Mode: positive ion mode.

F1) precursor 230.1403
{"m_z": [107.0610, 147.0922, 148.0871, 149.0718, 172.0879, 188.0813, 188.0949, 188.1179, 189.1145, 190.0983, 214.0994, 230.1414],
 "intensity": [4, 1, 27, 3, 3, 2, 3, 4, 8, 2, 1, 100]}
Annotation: Ion C12H16N5+, likely [M+H]+ of C12H15N5; structure open. Retention time: 11.7 min.
Annotated peaks: 230.1414 C12H16N5+ (precursor); 189.1145 C10H13N4+ (C2H3N lost); 188.1179 C11H14N3+ (CH2N2 lost); 172.0879 C10H10N3+ (C2H6N2 lost); 148.0871 C8H10N3+ (C4H6N2 lost); 147.0922 C9H11N2+ (C3H5N3 lost); 107.0610 C6H7N2+
Possible structures for C12H15N5 [M+H]+ (probability): Cc1cc(Nc2cc(C)nc(C)n2)nc(C)n1 (0.32); other (0.68)

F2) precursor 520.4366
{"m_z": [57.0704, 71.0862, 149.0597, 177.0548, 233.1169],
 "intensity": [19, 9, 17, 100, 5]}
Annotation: Ion C32H58NO4+, likely [M+NH4]+ of C32H54O4; structure open. Retention time: 10.1 min.
Annotated peaks: 233.1169 C14H17O3+; 177.0548 C10H9O3+; 149.0597 C9H9O2+; 71.0862 C5H11+; 57.0704 C4H9+

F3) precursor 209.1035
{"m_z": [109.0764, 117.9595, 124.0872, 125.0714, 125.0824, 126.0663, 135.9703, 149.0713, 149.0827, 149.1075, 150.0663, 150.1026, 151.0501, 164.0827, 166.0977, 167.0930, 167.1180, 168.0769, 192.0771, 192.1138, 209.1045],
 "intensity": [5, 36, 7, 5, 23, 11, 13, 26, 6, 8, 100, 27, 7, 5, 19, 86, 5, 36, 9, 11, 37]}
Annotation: Composition C9H13N4O2+; not identified further. Retention time: 11.7 min.
Annotated peaks: 209.1045 C9H13N4O2+ (precursor); 192.0771 C9H10N3O2+ (NH3 lost); 168.0769 C7H10N3O2+ (C2H3N lost); 167.0930 C7H11N4O+ (C2H2O lost); 166.0977 C8H12N3O+ (HNCO lost); 164.0827 C8H10N3O+ (CH3NO lost); 151.0501 C7H7N2O2+ (C2H6N2 lost); 150.1026 C8H12N3+ (CHNO2 lost); 150.0663 C7H8N3O+ (C2H5NO lost); 149.0827 C7H9N4+ (C2H4O2 lost); 149.0713 C8H9N2O+ (CH4N2O lost); 126.0663 C5H8N3O+ (C4H5NO lost); 125.0824 C5H9N4+ (C4H4O2 lost); 125.0714 C6H9N2O+ (C3H4N2O lost); 124.0872 C6H10N3+ (C3H3NO2 lost); 109.0764 C6H9N2+

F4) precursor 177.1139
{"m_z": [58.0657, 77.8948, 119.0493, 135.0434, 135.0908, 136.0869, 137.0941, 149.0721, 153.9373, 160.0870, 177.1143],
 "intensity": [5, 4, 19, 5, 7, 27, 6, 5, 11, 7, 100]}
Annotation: Composition C9H13N4+; not identified further. Retention time: 8.4 min.
Annotated peaks: 177.1143 C9H13N4+ (precursor); 160.0870 C9H10N3+ (NH3 lost); 137.0941 C7H11N3+•; 136.0869 C7H10N3+ (C2H3N lost); 135.0908 C8H11N2+ (CH2N2 lost); 58.0657 C3H8N+

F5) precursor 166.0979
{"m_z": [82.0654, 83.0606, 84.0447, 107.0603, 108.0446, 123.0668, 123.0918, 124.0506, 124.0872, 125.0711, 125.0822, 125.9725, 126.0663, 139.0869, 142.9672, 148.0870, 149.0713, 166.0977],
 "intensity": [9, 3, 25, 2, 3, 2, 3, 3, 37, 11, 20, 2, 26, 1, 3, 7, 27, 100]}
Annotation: Composition C8H12N3O+; not identified further. Retention time: 11.7 min.
Annotated peaks: 166.0977 C8H12N3O+ (precursor); 149.0713 C8H9N2O+ (NH3 lost); 148.0870 C8H10N3+ (H2O lost); 139.0869 C7H11N2O+ (HCN lost); 126.0663 C5H8N3O+ (C3H4 lost); 125.0711 C6H9N2O+ (C2H3N lost); 124.0872 C6H10N3+ (C2H2O lost); 124.0506 C5H6N3O+ (C3H6 lost); 123.0918 C7H11N2+ (HNCO lost); 108.0446 C6H6NO+ (C2H6N2 lost); 107.0603 C6H7N2+ (C2H5NO lost); 84.0447 C4H6NO+ (C4H6N2 lost); 83.0606 C4H7N2+ (C4H5NO lost); 82.0654 C5H8N+ (C3H4N2O lost)

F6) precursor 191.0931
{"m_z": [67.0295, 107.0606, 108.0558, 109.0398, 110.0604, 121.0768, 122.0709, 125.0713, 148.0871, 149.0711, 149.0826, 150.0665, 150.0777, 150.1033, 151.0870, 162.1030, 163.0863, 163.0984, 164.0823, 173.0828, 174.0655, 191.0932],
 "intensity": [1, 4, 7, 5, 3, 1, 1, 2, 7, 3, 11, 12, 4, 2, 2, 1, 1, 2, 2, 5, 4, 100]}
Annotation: Composition C9H11N4O+; not identified further. Retention time: 11.7 min.
Annotated peaks: 191.0932 C9H11N4O+ (precursor); 174.0655 C9H8N3O+ (NH3 lost); 173.0828 C9H9N4+ (H2O lost); 164.0823 C8H10N3O+ (HCN lost); 163.0984 C8H11N4+ (CO lost); 151.0870 C8H11N2O+ (CN2 lost); 150.0665 C7H8N3O+ (C2H3N lost); 149.0826 C7H9N4+ (C2H2O lost); 149.0711 C8H9N2O+ (CH2N2 lost); 148.0871 C8H10N3+ (HNCO lost); 125.0713 C6H9N2O+ (C3H2N2 lost); 122.0709 C6H8N3+ (C3H3NO lost); 121.0768 C7H9N2+ (C2H2N2O lost); 110.0604 C6H8NO+ (C3H3N3 lost); 109.0398 C5H5N2O+ (C4H6N2 lost); 108.0558 C5H6N3+ (C4H5NO lost); 107.0606 C6H7N2+ (C3H4N2O lost); 67.0295 C3H3N2+

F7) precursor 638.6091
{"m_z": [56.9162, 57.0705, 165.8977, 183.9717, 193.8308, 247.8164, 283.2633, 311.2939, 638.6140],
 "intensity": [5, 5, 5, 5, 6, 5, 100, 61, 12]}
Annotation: Composition C40H80NO4+; not identified further. Retention time: 9.3 min.
Annotated peaks: 638.6140 C40H80NO4+ (precursor); 311.2939 C20H39O2+; 283.2633 C18H35O2+; 57.0705 C4H9+

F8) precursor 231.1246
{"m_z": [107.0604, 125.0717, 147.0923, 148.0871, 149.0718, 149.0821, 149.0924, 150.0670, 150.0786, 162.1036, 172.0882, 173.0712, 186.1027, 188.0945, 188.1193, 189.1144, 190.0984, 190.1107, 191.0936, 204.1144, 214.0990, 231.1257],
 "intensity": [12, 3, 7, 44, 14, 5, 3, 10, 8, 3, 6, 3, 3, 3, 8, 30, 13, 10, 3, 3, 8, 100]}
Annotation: Ion C12H15N4O+, likely [M+H]+ of C12H14N4O; structure open. Retention time: 11.7 min.
Annotated peaks: 231.1257 C12H15N4O+ (precursor); 191.0936 C9H11N4O+ (C3H4 lost); 190.1107 C11H14N2O+•; 190.0984 C10H12N3O+ (C2H3N lost); 189.1144 C10H13N4+ (C2H2O lost); 188.1193 C11H14N3+ (HNCO lost); 186.1027 C11H12N3+ (CH3NO lost); 173.0712 C10H9N2O+ (C2H6N2 lost); 162.1036 C9H12N3+ (C3H3NO lost); 150.0786 C8H10N2O+•; 150.0670 C7H8N3O+ (C5H7N lost); 149.0821 C7H9N4+ (C5H6O lost); 149.0718 C8H9N2O+ (C4H6N2 lost); 148.0871 C8H10N3+ (C4H5NO lost); 147.0923 C9H11N2+ (C3H4N2O lost); 125.0717 C6H9N2O+; 107.0604 C6H7N2+

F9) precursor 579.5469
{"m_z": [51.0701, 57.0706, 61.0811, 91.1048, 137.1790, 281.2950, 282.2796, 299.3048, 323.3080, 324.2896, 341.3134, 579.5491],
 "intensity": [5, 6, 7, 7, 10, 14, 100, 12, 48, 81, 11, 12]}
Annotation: Ion C36H71N2O3+, likely [M+H]+ of C36H70N2O3; structure open. Likely class: Fatty Acyls. Retention time: 9.7 min.
Annotated peaks: 579.5491 C36H71N2O3+ (precursor); 324.2896 C20H38NO2+; 299.3048 C18H39N2O+; 282.2796 C18H36NO+; 281.2950 C18H37N2+; 57.0706 C4H9+
Possible structures for C36H70N2O3 [M+H]+ (probability): CCCCCCCCCCCCCCCC(=O)NCCN(C(C)=O)C(=O)CCCCCCCCCCCCCCC (in silico) (0.22); other (0.78)

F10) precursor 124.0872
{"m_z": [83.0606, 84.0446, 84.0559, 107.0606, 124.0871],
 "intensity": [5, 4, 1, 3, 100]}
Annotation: Composition C6H10N3+; not identified further. Likely class: Diazines. Retention time: 9.5 min.
Annotated peaks: 124.0871 C6H10N3+ (precursor); 107.0606 C6H7N2+ (NH3 lost); 84.0559 C3H6N3+ (C3H4 lost); 83.0606 C4H7N2+ (C2H3N lost)

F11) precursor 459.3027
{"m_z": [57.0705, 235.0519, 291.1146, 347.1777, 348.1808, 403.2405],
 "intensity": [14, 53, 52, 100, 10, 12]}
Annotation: Ion C28H44O3P+, likely [M+H]+ of C28H43O3P; structure open. Likely class: Benzene and substituted derivatives. Retention time: 9.2 min.
Annotated peaks: 403.2405 C24H36O3P+ (C4H8 lost); 347.1777 C20H28O3P+; 291.1146 C16H20O3P+; 235.0519 C12H12O3P+; 57.0705 C4H9+
Possible structures for C28H43O3P [M+H]+ (probability): bis(2,4-ditert-butylphenyl) hydrogen phosphite, CC(C)(C)c1ccc(OP(O)Oc2ccc(C(C)(C)C)cc2C(C)(C)C)c(C(C)(C)C)c1 (0.49); bis(3,5-ditert-butylphenyl) hydrogen phosphite, CC(C)(C)c1cc(OP(O)Oc2cc(C(C)(C)C)cc(C(C)(C)C)c2)cc(C(C)(C)C)c1 (0.03); bis(3,4-ditert-butylphenyl) hydrogen phosphite, CC(C)(C)c1ccc(OP(O)Oc2ccc(C(C)(C)C)c(C(C)(C)C)c2)cc1C(C)(C)C (0.03); other (0.45)

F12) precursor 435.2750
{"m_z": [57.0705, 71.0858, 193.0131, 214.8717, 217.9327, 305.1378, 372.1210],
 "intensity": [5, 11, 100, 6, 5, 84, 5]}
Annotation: Ion C25H39O6+, likely [M+H]+ of C25H38O6; structure open. Likely class: Benzene and substituted derivatives. Retention time: 10.2 min.
Annotated peaks: 305.1378 C17H21O5+; 193.0131 C9H5O5+; 71.0858 C5H11+; 57.0705 C4H9+
Possible structures for C25H38O6 [M+H]+ (probability): 2,5-bis(2-ethylhexoxycarbonyl)benzoic acid, CCCCC(CC)COC(=O)c1ccc(C(=O)OCC(CC)CCCC)c(C(=O)O)c1 (0.10); 2,4-Di-(2-ethylhexyl) trimellitate, CCCCC(CC)COC(=O)c1ccc(C(=O)O)c(C(=O)OCC(CC)CCCC)c1 (0.06); 3,4-bis(2-ethylhexoxycarbonyl)benzoic acid, CCCCC(CC)COC(=O)c1ccc(C(=O)O)cc1C(=O)OCC(CC)CCCC (0.06); 2,5-bis(octoxycarbonyl)benzoic acid, CCCCCCCCOC(=O)c1ccc(C(=O)OCCCCCCCC)c(C(=O)O)c1 (0.04); other (0.74)

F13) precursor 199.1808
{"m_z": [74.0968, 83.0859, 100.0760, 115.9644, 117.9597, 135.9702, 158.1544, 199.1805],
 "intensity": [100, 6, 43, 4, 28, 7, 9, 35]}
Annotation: Ion C11H23N2O+, likely [M+H]+ of C11H22N2O; structure open. Likely class: Organic carbonic acids and derivatives. Retention time: 9.3 min.
Annotated peaks: 199.1805 C11H23N2O+ (precursor); 158.1544 C9H20NO+ (C2H3N lost); 100.0760 C5H10NO+ (C6H13N lost); 83.0859 C6H11+; 74.0968 C4H12N+
Possible structures for C11H22N2O [M+H]+ (probability): 3-cyclohexyl-1,1-diethylurea, CCN(CC)C(=O)NC1CCCCC1 (0.35); other (0.65)

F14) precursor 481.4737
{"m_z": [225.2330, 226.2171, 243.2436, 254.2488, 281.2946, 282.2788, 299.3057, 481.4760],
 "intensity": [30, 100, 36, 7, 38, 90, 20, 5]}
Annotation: Ion C30H61N2O2+, likely [M+H]+ of C30H60N2O2; structure open. Retention time: 9.8 min.
Annotated peaks: 481.4760 C30H61N2O2+ (precursor); 299.3057 C18H39N2O+; 282.2788 C18H36NO+; 281.2946 C18H37N2+; 254.2488 C16H32NO+; 243.2436 C14H31N2O+; 226.2171 C14H28NO+; 225.2330 C14H29N2+
Possible structures for C30H60N2O2 [M+H]+ (probability): CCCCCCCCCCCCCCCC(=O)NCCNC(=O)CCCCCCCCCCC (in silico) (0.18); other (0.82)

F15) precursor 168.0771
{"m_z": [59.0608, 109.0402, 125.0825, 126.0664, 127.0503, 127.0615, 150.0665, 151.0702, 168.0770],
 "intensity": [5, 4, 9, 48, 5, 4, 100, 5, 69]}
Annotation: Composition C7H10N3O2+; not identified further. Retention time: 11.7 min.
Annotated peaks: 168.0770 C7H10N3O2+ (precursor); 150.0665 C7H8N3O+ (H2O lost); 127.0503 C5H7N2O2+ (C2H3N lost); 126.0664 C5H8N3O+ (C2H2O lost); 109.0402 C5H5N2O+ (C2H5NO lost); 59.0608 C2H7N2+

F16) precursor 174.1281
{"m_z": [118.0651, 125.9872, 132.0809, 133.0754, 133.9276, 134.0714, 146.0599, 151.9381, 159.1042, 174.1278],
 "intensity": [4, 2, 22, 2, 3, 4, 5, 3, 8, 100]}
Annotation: Ion C12H16N+, likely [M+H]+ of C12H15N; structure open. Retention time: 9.4 min.
Annotated peaks: 174.1278 C12H16N+ (precursor); 159.1042 C11H13N+•; 132.0809 C9H10N+ (C3H6 lost); 118.0651 C8H8N+ (C4H8 lost)
Possible structures for C12H15N [M+H]+ (probability): 2,2,4-Trimethyl-1,2-dihydroquinoline, CC1=CC(C)(C)Nc2ccccc21 (0.45); other (0.55)

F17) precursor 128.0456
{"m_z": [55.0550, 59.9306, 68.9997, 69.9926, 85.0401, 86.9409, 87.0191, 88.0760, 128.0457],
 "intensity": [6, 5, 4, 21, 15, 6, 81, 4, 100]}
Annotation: Composition C4H6N3O2+; not identified further. Retention time: 9.9 min.
Annotated peaks: 128.0457 C4H6N3O2+ (precursor); 87.0191 C2H3N2O2+ (C2H3N lost); 85.0401 C3H5N2O+ (HNCO lost); 69.9926 C2NO2+ (C2H6N2 lost)

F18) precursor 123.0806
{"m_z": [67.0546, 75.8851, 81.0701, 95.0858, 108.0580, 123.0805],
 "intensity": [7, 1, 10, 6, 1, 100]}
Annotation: Ion C8H11O+, likely [M+H]+ of C8H10O; structure open. Retention time: 10.9 min.
Annotated peaks: 123.0805 C8H11O+ (precursor); 108.0580 C7H8O+•; 95.0858 C7H11+ (CO lost); 81.0701 C6H9+ (C2H2O lost); 67.0546 C5H7+ (C3H4O lost)
Possible structures for C8H10O [M+H]+ (probability): 3,4-Xylenol, Cc1ccc(O)cc1C (0.15); 2,6-Xylenol, Cc1cccc(C)c1O (0.05); 2,4-dimethylphenol, Cc1ccc(O)c(C)c1 (0.05); 2,3-dimethylphenol, Cc1cccc(O)c1C (0.05); 4-Ethylphenol, CCc1ccc(O)cc1 (0.04); other (0.66)

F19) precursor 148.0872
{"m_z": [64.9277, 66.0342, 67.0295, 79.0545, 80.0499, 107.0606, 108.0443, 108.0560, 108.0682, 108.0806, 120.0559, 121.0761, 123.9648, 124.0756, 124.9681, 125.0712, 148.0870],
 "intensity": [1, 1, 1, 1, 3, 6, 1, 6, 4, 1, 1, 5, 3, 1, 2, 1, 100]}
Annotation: Composition C8H10N3+; not identified further. May be an in-source fragment. Retention time: 11.7 min.
Annotated peaks: 148.0870 C8H10N3+ (precursor); 121.0761 C7H9N2+ (HCN lost); 120.0559 C6H6N3+ (C2H4 lost); 108.0806 C7H10N+ (CN2 lost); 108.0682 C6H8N2+•; 108.0560 C5H6N3+ (C3H4 lost); 107.0606 C6H7N2+ (C2H3N lost); 80.0499 C5H6N+ (C3H4N2 lost); 79.0545 C6H7+ (C2H3N3 lost); 67.0295 C3H3N2+ (C5H7N lost); 66.0342 C4H4N+ (C4H6N2 lost)

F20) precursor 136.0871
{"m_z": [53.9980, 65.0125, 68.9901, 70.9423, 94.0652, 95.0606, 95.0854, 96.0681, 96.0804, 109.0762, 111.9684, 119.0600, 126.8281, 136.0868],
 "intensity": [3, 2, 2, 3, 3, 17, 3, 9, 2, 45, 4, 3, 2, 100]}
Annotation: Composition C7H10N3+; not identified further. Retention time: 8.6 min.
Annotated peaks: 136.0868 C7H10N3+ (precursor); 119.0600 C7H7N2+ (NH3 lost); 109.0762 C6H9N2+ (HCN lost); 96.0804 C6H10N+ (CN2 lost); 95.0606 C5H7N2+ (C2H3N lost); 94.0652 C6H8N+ (CH2N2 lost)

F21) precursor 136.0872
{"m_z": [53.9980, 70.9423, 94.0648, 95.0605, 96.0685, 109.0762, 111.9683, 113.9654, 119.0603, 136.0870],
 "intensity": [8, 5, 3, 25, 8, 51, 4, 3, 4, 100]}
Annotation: Composition C7H10N3+; not identified further. Retention time: 8.0 min.
Annotated peaks: 136.0870 C7H10N3+ (precursor); 119.0603 C7H7N2+ (NH3 lost); 109.0762 C6H9N2+ (HCN lost); 95.0605 C5H7N2+ (C2H3N lost); 94.0648 C6H8N+ (CH2N2 lost)

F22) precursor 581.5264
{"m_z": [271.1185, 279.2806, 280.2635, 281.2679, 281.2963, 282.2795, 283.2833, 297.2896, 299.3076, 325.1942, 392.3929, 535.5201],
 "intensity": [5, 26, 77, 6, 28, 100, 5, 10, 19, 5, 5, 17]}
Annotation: Ion formula probably C35H69N2O4+. Retention time: 9.6 min.
Annotated peaks: 535.5201 C34H67N2O2+ (CH2O2 lost); 297.2896 C18H37N2O+; 282.2795 C18H36NO+; 281.2963 C18H37N2+; 280.2635 C18H34NO+; 279.2806 C18H35N2+

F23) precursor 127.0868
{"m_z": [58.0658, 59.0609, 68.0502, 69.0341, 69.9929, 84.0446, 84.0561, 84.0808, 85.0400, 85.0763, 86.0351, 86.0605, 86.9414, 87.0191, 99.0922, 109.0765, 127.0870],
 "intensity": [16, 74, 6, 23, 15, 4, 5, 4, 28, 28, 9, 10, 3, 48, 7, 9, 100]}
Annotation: Ion C6H11N2O+, likely [M+H]+ of C6H10N2O; structure open. Retention time: 8.8 min.
Annotated peaks: 127.0870 C6H11N2O+ (precursor); 109.0765 C6H9N2+ (H2O lost); 99.0922 C5H11N2+ (CO lost); 86.0605 C4H8NO+ (C2H3N lost); 85.0763 C4H9N2+ (C2H2O lost); 85.0400 C3H5N2O+ (C3H6 lost); 84.0808 C5H10N+ (HNCO lost); 84.0446 C4H6NO+ (C2H5N lost); 69.0341 C4H5O+ (C2H6N2 lost); 68.0502 C4H6N+ (C2H5NO lost); 59.0609 C2H7N2+ (C4H4O lost); 58.0658 C3H8N+ (C3H3NO lost)
Possible structures for C6H10N2O [M+H]+ (probability): 2,4-dimethyl-4,5-dihydro-1H-pyrimidin-6-one, CC1=NC(C)CC(=O)N1 (0.50); other (0.50)

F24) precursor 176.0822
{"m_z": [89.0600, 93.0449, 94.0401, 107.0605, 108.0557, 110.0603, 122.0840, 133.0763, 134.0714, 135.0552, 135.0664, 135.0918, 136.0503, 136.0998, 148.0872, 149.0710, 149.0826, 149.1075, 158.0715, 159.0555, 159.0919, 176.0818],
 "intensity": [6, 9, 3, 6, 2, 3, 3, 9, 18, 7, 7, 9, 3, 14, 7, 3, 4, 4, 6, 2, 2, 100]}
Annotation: Composition C9H10N3O+; not identified further. Retention time: 11.7 min.
Annotated peaks: 176.0818 C9H10N3O+ (precursor); 159.0555 C9H7N2O+ (NH3 lost); 158.0715 C9H8N3+ (H2O lost); 149.0710 C8H9N2O+ (HCN lost); 148.0872 C8H10N3+ (CO lost); 136.0503 C6H6N3O+ (C3H4 lost); 135.0552 C7H7N2O+ (C2H3N lost); 134.0714 C7H8N3+ (C2H2O lost); 133.0763 C8H9N2+ (HNCO lost); 122.0840 C7H10N2+•; 110.0603 C6H8NO+ (C3H2N2 lost); 108.0557 C5H6N3+ (C4H4O lost); 107.0605 C6H7N2+ (C3H3NO lost); 94.0401 C4H4N3+ (C5H6O lost); 93.0449 C5H5N2+ (C4H5NO lost)

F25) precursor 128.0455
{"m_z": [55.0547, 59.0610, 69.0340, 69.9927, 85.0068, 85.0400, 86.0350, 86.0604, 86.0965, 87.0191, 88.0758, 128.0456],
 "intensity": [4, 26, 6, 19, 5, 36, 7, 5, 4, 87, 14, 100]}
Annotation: Composition C4H6N3O2+; not identified further. Retention time: 9.2 min.
Annotated peaks: 128.0456 C4H6N3O2+ (precursor); 87.0191 C2H3N2O2+ (C2H3N lost); 85.0400 C3H5N2O+ (HNCO lost); 69.9927 C2NO2+ (C2H6N2 lost)

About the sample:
MS platform: Q Exactive
This injection: method: C18 reversed-phase UHPLC, Q Exactive, LC-MS/MS; material: Sigma chemical standard mixture; run type: standard
Data set: ONR - Primary - Standards
Tags: metabolomics, ONR, SEED, Standards
